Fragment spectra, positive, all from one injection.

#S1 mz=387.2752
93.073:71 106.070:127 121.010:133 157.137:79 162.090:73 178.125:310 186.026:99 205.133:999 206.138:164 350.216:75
Composition C20H36N4NaO2+; not identified further. Another ion of the same compound would help confirm this. Eluted at 168 s.
Peaks:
  178.125 C11H16NO+

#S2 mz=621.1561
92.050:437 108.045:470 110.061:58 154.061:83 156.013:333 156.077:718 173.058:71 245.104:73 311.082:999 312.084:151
Composition C24H29N8O8S2+; not identified further. Class: Benzene and substituted derivatives. Eluted at 163 s.
Peaks:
  92.050 C6H6N+
  108.045 C6H6NO+
  110.061 C6H8NO+
  154.061 C6H8N3O2+
  156.077 C6H10N3O2+

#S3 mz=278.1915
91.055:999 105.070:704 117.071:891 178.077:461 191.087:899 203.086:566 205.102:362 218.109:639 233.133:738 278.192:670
[M+H]+, C20H23N, CN(C)CCC=C1c2ccccc2CCc2ccccc21, Amitriptyline [level 2] Isomers are not excluded. (Benzenoids / Dibenzocycloheptenes). Eluted at 166 s.
Peaks:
  91.055 C7H7+ benzyl/tropylium
  105.070 C8H9+
  117.071 C9H9+
  191.087 C15H11+ (C5H13N lost)
  205.102 C16H13+ (C4H11N lost)
  233.133 C18H17+ (C2H7N lost)
  278.192 C20H24N+ (precursor)

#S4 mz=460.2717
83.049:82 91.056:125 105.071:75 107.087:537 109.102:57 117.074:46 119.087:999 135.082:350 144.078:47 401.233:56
Tentative composition C26H38NO6+. Eluted at 208 s.
Peaks:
  83.049 C5H7O+
  91.056 C7H7+
  105.071 C8H9+
  107.087 C8H11+
  109.102 C8H13+
  119.087 C9H11+
  135.082 C9H11O+
  401.233 C24H33O5+ (C2H5NO lost)

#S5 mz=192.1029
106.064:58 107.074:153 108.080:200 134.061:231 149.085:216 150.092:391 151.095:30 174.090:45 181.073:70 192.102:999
Composition C11H14NO2+; not identified further. Class: Pyridines and derivatives. Eluted at 152 s.
Peaks:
  106.064 C7H8N+ (C4H6O2 lost)
  108.080 C7H10N+ (C4H4O2 lost)
  134.061 C8H8NO+ (C3H6O lost)
  150.092 C9H12NO+ (C2H2O lost)
  174.090 C11H12NO+ (H2O lost)
  192.102 C11H14NO2+ (precursor)

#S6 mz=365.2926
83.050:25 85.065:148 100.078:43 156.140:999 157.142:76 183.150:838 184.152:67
Composition C20H37N4O2+; not identified further. Eluted at 164 s.
Peaks:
  85.065 C5H9O+
  156.140 C9H18NO+
  183.150 C10H19N2O+

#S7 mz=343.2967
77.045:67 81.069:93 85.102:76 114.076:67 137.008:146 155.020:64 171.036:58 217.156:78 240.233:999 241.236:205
Composition C19H39N2O3+; not identified further. Class: Carboxylic acids and derivatives. Eluted at 186 s.
Peaks:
  81.069 C6H9+
  85.102 C6H13+
  217.156 C10H21N2O3+
  240.233 C15H30NO+

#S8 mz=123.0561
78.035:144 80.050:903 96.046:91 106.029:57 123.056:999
Composition C6H7N2O+; not identified further. Class: Pyridines and derivatives. Eluted at 96 s.
Peaks:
  78.035 C5H4N+ (CH3NO lost)
  80.050 C5H6N+ (HNCO lost)
  96.046 C5H6NO+ (HCN lost)
  106.029 C6H4NO+ (NH3 lost)
  123.056 C6H7N2O+ (precursor)

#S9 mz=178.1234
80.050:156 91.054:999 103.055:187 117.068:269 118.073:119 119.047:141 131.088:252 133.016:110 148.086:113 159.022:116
Likely formula C11H15NO ([M+H]+, ion C11H16NO+). Eluted at 175 s.
Peaks:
  80.050 C5H6N+ (C6H10O lost)
  91.054 C7H7+ (C4H9NO lost)
  103.055 C8H7+ (C3H9NO lost)
Candidates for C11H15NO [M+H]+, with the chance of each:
  Phenmetrazine, CC1NCCOC1c1ccccc1, p=15%
  other, p=85%

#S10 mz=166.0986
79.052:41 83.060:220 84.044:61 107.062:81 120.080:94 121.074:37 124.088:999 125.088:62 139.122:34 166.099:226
Likely formula C8H11N3O ([M+H]+, ion C8H12N3O+). Eluted at 423 s.
Peaks:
  83.060 C4H7N2+ (C4H5NO lost)
  84.044 C4H6NO+ (C4H6N2 lost)
  107.062 C6H7N2+ (C2H5NO lost)
  124.088 C6H10N3+ (C2H2O lost)
  166.099 C8H12N3O+ (precursor)

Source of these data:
Acquired on: maXis
Study design: Mice were infected with Leishmania major in the footpad, and infected and uninfected footpad tissue was collected to profile host metabolite changes in cutaneous leishmaniasis. Tissue was extracted with aqueous and organic solvents and analysed by untargeted LC-MS/MS.
Run type: blank
Dataset: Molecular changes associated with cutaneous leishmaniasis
